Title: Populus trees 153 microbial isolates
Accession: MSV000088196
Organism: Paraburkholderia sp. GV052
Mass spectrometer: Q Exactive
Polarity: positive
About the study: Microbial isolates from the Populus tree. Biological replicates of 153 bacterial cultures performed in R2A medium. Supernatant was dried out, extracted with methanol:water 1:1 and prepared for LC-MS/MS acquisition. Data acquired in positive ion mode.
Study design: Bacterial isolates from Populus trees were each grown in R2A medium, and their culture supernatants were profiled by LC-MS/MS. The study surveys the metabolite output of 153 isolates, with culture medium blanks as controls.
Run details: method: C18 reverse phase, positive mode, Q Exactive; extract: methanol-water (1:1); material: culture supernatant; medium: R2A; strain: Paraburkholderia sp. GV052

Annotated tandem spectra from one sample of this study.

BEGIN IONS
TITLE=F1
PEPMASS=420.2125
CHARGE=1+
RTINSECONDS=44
129.1022 9 C6H13N2O+
152.0566 5
240.1340 7 C11H18N3O3+
275.1391 21 C15H19N2O3+
276.1422 3
292.1659 3 C15H22N3O3+
384.1921 3 C21H26N3O4+ (2 H2O lost)
402.2025 22 C21H28N3O5+ (H2O lost)
403.2063 5
420.2130 100 C21H30N3O6+ precursor
END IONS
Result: Ion formula C21H30N3O6+; adduct and structure open. Likely class: Carboxylic acids and derivatives. Estimated probability 0.98.

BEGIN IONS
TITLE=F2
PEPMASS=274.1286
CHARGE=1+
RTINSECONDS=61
127.0627 8
128.0705 14 C6H10NO2+
144.0656 7 C6H10NO3+
145.0734 11
146.0812 14 C6H12NO3+
210.1124 17 C11H16NO3+ (CH2O2 + H2O lost)
220.0969 12 C12H14NO3+ (3 H2O lost)
238.1073 70 C12H16NO4+ (2 H2O lost)
256.1179 59 C12H18NO5+ (H2O lost)
274.1285 100 C12H20NO6+ precursor
END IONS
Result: Likely formula C12H19NO6 ([M+H]+, ion C12H20NO6+). Estimated probability 0.88.

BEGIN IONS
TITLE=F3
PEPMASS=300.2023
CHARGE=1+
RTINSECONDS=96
133.0859 100 C6H13O3+ (*CCOCCOCCO)
134.0891 4
141.1021 5
169.0971 8
177.1121 31
195.1226 8 C8H19O5+ (*OCCOCCOCCOCCO)
197.1283 4
239.1489 7 C10H23O6+ (*OCCOCCOCCOCCOCCO)
283.1752 64 C12H27O7+ (NH3 lost)
284.1785 6
END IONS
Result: C12H26O7, seen as [M+NH4]+; assigned to Hexaethylene glycol, OCCOCCOCCOCCOCCOCCO. Likely class: Organooxygen compounds. Estimated probability 0.97.
Possible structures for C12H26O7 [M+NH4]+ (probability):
  97% Hexaethylene glycol, OCCOCCOCCOCCOCCOCCO
  3% none of these

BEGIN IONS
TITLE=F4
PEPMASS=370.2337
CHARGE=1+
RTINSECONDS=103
127.0866 5 C6H11N2O+
129.1023 5 C6H13N2O+
155.0816 12 C7H11N2O2+
225.1599 23 C12H21N2O2+
240.1345 4 C11H18N3O3+
254.1502 5 C12H20N3O3+
334.2133 3 C18H28N3O3+ (2 H2O lost)
352.2232 23 C18H30N3O4+ (H2O lost)
353.2268 3
370.2339 100 C18H32N3O5+ precursor
END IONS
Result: Ion formula C18H32N3O5+; adduct and structure open. Likely class: Carboxylic acids and derivatives. Estimated probability 0.99.

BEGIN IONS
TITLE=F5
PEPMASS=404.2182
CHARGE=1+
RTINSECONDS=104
129.1023 4 C6H13N2O+
229.1184 3 C10H17N2O4+
231.1493 3 C14H19N2O+
259.1442 31 C15H19N2O2+
260.1476 3
276.1710 4 C15H22N3O2+
368.1972 3 C21H26N3O3+ (2 H2O lost)
386.2077 28 C21H28N3O4+ (H2O lost)
387.2111 4
404.2181 100 C21H30N3O5+ precursor
END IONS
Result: Likely formula C21H29N3O5 ([M+H]+, ion C21H30N3O5+). Estimated probability 0.83.

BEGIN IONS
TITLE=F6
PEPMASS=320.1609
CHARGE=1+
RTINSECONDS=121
120.0808 10 C8H10N+
127.0866 100 C6H11N2O+
128.0900 4
155.0815 62 C7H11N2O2+
159.1129 9 C7H15N2O2+
160.1162 9
166.0863 5 C9H12NO2+
263.1391 26 C14H19N2O3+ (C2H3NO lost)
303.1336 5 C16H19N2O4+ (NH3 lost)
320.1603 6 C16H22N3O4+ precursor
END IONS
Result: Ion formula C16H22N3O4+; adduct and structure open. Likely class: Polypeptides. Estimated probability 1.00.

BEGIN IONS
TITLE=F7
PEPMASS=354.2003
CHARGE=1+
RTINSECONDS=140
128.0318 3 C3H7NNaO3+
154.0840 5 C6H13NNaO2+
159.1130 2 C7H15N2O2+
195.1106 3 C8H16N2NaO2+
211.1051 2
223.1056 3 C9H16N2NaO3+
241.1160 52 C9H18N2NaO4+
242.1196 4
324.1898 3 C14H27N3NaO4+ (CH2O lost)
354.1999 100 C15H29N3NaO5+ precursor
END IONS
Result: Likely formula C15H29N3O5 ([M+Na]+, ion C15H29N3NaO5+). Estimated probability 0.99.

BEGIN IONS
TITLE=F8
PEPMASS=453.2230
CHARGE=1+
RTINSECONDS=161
148.1120 10 C10H14N+
200.1280 19 C10H18NO3+
208.1332 21 C12H18NO2+
317.1860 12 C18H25N2O3+
335.1965 14 C18H27N2O4+
353.2071 56 C18H29N2O5+
354.2105 8
417.2020 9 C22H29N2O6+ (2 H2O lost)
435.2125 22 C22H31N2O7+ (H2O lost)
453.2230 100 C22H33N2O8+ precursor
END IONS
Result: Likely formula C22H32N2O8 ([M+H]+, ion C22H33N2O8+). Estimated probability 0.84.

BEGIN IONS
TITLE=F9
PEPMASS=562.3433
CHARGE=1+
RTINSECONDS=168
103.0389 100 C4H7O3+
129.1023 10
131.0705 20 C6H11O3+
133.0859 85 C6H13O3+
147.0650 17 C6H11O4+
177.1122 22 C8H17O4+
229.1548 60
249.1234 9
263.1388 31
413.1454 9
END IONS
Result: Likely formula C24H48O13 ([M+NH4]+, ion C24H52NO13+). Estimated probability 0.92.

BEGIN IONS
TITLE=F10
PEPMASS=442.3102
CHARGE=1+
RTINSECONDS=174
183.1492 100 C10H19N2O+
184.1526 21
199.1805 4 C11H23N2O+
211.1441 100 C11H19N2O2+
212.1476 25
227.1754 6 C12H23N2O2+
231.1703 30 C11H23N2O3+
232.1741 7
324.2282 13 C17H30N3O3+
325.2316 6
END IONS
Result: Ion C23H44N3O3S+; neutral C23H43N3O3S, RDBE 4; structure open.

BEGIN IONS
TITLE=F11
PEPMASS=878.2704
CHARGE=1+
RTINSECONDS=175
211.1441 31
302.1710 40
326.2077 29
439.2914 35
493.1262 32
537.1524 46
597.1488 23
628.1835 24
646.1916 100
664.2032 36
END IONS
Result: No confident match or formula.

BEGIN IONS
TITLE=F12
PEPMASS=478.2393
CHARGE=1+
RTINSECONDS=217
120.0655 20 C4H10NO3+
153.0659 100 C7H9N2O2+
169.0608 17 C7H9N2O3+
185.0920 41 C8H13N2O3+
203.1026 41 C8H15N2O4+
221.1133 32 C8H17N2O5+
280.0929 30
298.1033 27
316.1140 22 C12H18N3O7+
406.1973 21 C20H28N3O6+ (H8O4 lost)
END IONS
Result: Likely formula C20H35N3O10 ([M+H]+, ion C20H36N3O10+). Estimated probability 0.96.

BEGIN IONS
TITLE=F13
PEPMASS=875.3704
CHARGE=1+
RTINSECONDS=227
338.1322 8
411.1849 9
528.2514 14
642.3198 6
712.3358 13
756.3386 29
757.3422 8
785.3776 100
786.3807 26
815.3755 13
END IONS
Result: Unknown.

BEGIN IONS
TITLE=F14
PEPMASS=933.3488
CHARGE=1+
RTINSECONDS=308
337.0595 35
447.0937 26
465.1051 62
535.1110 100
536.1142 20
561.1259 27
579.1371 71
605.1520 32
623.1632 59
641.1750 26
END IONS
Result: No confident match or formula.

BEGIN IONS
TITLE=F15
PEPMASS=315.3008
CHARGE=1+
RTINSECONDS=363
268.2637 100 C17H34NO+ (CH5NO lost)
269.2670 13
297.2902 66 C18H37N2O+ (H2O lost)
298.2743 9 C18H36NO2+ (NH3 lost)
298.2936 10
315.3009 5 C18H39N2O2+ precursor
END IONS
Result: Likely formula C18H38N2O2 ([M+H]+, ion C18H39N2O2+). Estimated probability 0.73.

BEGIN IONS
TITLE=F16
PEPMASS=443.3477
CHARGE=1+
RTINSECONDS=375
140.0706 13 C7H10NO2+
158.0813 100 C7H12NO3+
159.0845 5
198.1124 24 C10H16NO3+
268.2636 21 C17H34NO+
280.2637 4
298.2743 11 C18H36NO2+
425.3376 30 C24H45N2O4+ (H2O lost)
426.3449 4
443.3481 44 C24H47N2O5+ precursor
END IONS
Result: Best ion formula, uncertain: C24H47N2O5+. Estimated probability 0.58.

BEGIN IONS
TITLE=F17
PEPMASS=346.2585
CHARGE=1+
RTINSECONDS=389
102.0550 90 C4H8NO2+
120.0656 100 C4H10NO3+
121.1012 4 C9H13+
135.1168 4
146.0448 3
191.1794 7
209.1900 7 C14H25O+
310.2378 14 C18H32NO3+ (2 H2O lost)
328.2483 13 C18H34NO4+ (H2O lost)
END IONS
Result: Likely formula C18H35NO5 ([M+H]+, ion C18H36NO5+). Likely class: Carboxylic acids and derivatives. Estimated probability 0.99.

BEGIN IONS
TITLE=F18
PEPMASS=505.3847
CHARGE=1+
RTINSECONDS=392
148.0757 31 C9H10NO+
158.0813 23 C7H12NO3+
196.0968 23 C10H14NO3+
296.2950 54 C19H38NO+
325.3214 100 C20H41N2O+
343.3322 40 C20H43N2O2+
367.3322 27 C22H43N2O2+
421.3427 73 C25H45N2O3+ (CH8O4 lost)
451.3531 97 C26H47N2O4+ (3 H2O lost)
469.3637 27 C26H49N2O5+ (2 H2O lost)
END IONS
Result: Likely formula C26H52N2O7 ([M+H]+, ion C26H53N2O7+). Estimated probability 0.98.

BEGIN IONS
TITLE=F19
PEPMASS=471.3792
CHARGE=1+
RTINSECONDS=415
140.0706 12 C7H10NO2+
158.0813 100 C7H12NO3+
159.0845 5
198.1124 28 C10H16NO3+
296.2948 24 C19H38NO+
326.3054 10 C20H40NO2+
435.3582 5 C26H47N2O3+ (2 H2O lost)
453.3687 31 C26H49N2O4+ (H2O lost)
454.3764 6
471.3794 43 C26H51N2O5+ precursor
END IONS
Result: Likely formula C26H50N2O5 ([M+H]+, ion C26H51N2O5+). Estimated probability 0.77.

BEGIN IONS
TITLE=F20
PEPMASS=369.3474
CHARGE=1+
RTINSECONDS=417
322.3105 100 C21H40NO+ (CH5NO lost)
323.3138 16
351.3370 77 C22H43N2O+ (H2O lost)
352.3207 9 C22H42NO2+ (NH3 lost)
352.3405 13
369.3475 7 C22H45N2O2+ precursor
END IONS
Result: Likely formula C22H44N2O2 ([M+H]+, ion C22H45N2O2+). Estimated probability 0.95.

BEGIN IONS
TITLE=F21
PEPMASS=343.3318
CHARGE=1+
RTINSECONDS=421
296.2948 100 C19H38NO+ (CH5NO lost)
297.2982 11
325.3214 67 C20H41N2O+ (H2O lost)
326.3053 10 C20H40NO2+ (NH3 lost)
326.3250 8
343.3319 8 C20H43N2O2+ precursor
END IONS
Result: Likely formula C20H42N2O2 ([M+H]+, ion C20H43N2O2+). Estimated probability 0.98.

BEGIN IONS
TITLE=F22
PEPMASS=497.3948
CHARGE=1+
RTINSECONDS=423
140.0706 11 C7H10NO2+
158.0813 100 C7H12NO3+
159.0848 4
198.1124 28 C10H16NO3+
322.3105 25 C21H40NO+
352.3212 12 C22H42NO2+
461.3733 6 C28H49N2O3+ (2 H2O lost)
479.3846 32 C28H51N2O4+ (H2O lost)
480.3928 6
497.3949 52 C28H53N2O5+ precursor
END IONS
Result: Likely formula C28H52N2O5 ([M+H]+, ion C28H53N2O5+). Estimated probability 0.74.

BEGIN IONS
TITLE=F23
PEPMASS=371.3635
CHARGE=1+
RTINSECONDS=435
324.3263 100 C21H42NO+ (CH5NO lost)
325.3296 16
353.3529 67 C22H45N2O+ (H2O lost)
354.3366 10 C22H44NO2+ (NH3 lost)
354.3564 11
371.3634 7 C22H47N2O2+ precursor
END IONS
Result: Likely formula C22H46N2O2 ([M+H]+, ion C22H47N2O2+). Estimated probability 0.98.
